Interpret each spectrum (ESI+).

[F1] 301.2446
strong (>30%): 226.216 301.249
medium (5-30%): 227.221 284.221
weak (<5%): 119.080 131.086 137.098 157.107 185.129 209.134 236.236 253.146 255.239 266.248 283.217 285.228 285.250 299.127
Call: Ion C16H33N2O3+, likely [M+H]+ of C16H32N2O3; structure open. Retention 274 s.
Possible structures for C16H32N2O3 [M+H]+ (probability): 2-[2-(dodecanoylamino)ethylamino]acetic acid, CCCCCCCCCCCC(=O)NCCNCC(=O)O 15%; none of these 85%
Peaks: 226.216 = C14H28NO+ (C2H5NO2 lost); 284.221 = C16H30NO3+ (NH3 lost); 301.249 = C16H33N2O3+ (precursor)

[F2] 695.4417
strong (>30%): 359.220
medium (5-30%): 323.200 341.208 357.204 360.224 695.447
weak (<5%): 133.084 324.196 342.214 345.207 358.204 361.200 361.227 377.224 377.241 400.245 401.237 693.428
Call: Composition C40H64NaO8+; not identified further. Retention 290 s.

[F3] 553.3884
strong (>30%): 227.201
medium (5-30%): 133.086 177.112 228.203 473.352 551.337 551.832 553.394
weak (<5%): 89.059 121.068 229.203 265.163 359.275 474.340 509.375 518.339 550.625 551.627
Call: Ion C28H57O10+, likely [M+H]+ of C28H56O10; structure open. Retention 381 s.
Possible structures for C28H56O10 [M+H]+ (probability): CCCCCCCCCCCC(=O)OCCOCCOCCOCCOCCOCCOCCOCCO 46%; none of these 54%
Peaks: 133.086 = C6H13O3+; 177.112 = C8H17O4+; 227.201 = C14H27O2+; 473.352 = C26H49O7+ (C2H8O3 lost); 553.394 = C28H57O10+ (precursor)

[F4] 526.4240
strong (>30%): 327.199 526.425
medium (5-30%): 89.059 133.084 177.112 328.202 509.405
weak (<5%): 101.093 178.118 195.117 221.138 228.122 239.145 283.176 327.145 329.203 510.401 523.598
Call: Composition C27H60NO8+; not identified further. Retention 416 s.
Peaks: 327.199 = C14H31O8+; 509.405 = C27H57O8+ (NH3 lost); 510.401 = C26H56NO8+ (CH4 lost); 526.425 = C27H60NO8+ (precursor)

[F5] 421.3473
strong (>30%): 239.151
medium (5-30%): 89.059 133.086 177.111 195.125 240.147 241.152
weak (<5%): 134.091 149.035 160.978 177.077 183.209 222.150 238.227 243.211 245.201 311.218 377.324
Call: Ion C23H49O6+, likely [M+H]+ of C23H48O6; structure open. Retention 419 s.
Possible structures for C23H48O6 [M+H]+ (probability): 2-[2-[2-[2-(2-tridecoxyethoxy)ethoxy]ethoxy]ethoxy]ethanol, CCCCCCCCCCCCCOCCOCCOCCOCCOCCO 46%; CC(C)CC(C)CC(C)CC(C)COCCOCCOCCOCCOCCO 4%; CC(C)CC(C)CCCC(C)CCOCCOCCOCCOCCOCCO 3%; none of these 47%
Peaks: 177.077 = C7H13O5+; 239.151 = C10H23O6+

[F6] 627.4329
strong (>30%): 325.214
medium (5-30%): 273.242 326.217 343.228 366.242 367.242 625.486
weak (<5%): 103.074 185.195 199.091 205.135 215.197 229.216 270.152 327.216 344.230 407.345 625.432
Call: Composition C40H60NaO4+; not identified further. Retention 421 s.
Peaks: 229.216 = C14H29O2+; 273.242 = C16H33O3+; 343.228 = C22H31O3+

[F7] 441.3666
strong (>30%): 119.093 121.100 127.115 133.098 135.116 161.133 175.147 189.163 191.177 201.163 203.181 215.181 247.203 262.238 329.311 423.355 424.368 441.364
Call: Best formula C25H48N2O4 as [M+H]+; not identified further. Retention 470 s.
Peaks: 121.100 = C9H13+; 133.098 = C5H13N2O2+; 135.116 = C10H15+; 161.133 = C12H17+; 175.147 = C13H19+; 189.163 = C14H21+; 201.163 = C15H21+; 203.181 = C15H23+; 215.181 = C16H23+; 247.203 = C12H27N2O3+; 262.238 = C14H32NO3+; 423.355 = C25H47N2O3+ (H2O lost); 441.364 = C25H49N2O4+ (precursor)

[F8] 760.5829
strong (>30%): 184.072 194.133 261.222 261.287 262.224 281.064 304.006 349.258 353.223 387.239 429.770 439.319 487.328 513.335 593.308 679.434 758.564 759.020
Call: Level 3: PC 34:1 | C42H82NO8P | [M+H]+. Retention 527 s.
Peaks: 184.072 = C5H15NO4P+; 261.222 = C18H29O+; 439.319 = C22H48O6P+

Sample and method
Sample origin: Homo sapiens
Mass spectrometer: maXis
Preparation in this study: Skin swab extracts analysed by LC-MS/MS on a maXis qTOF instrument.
This injection: material: skin swab extract
Dataset: skin swabs
Repository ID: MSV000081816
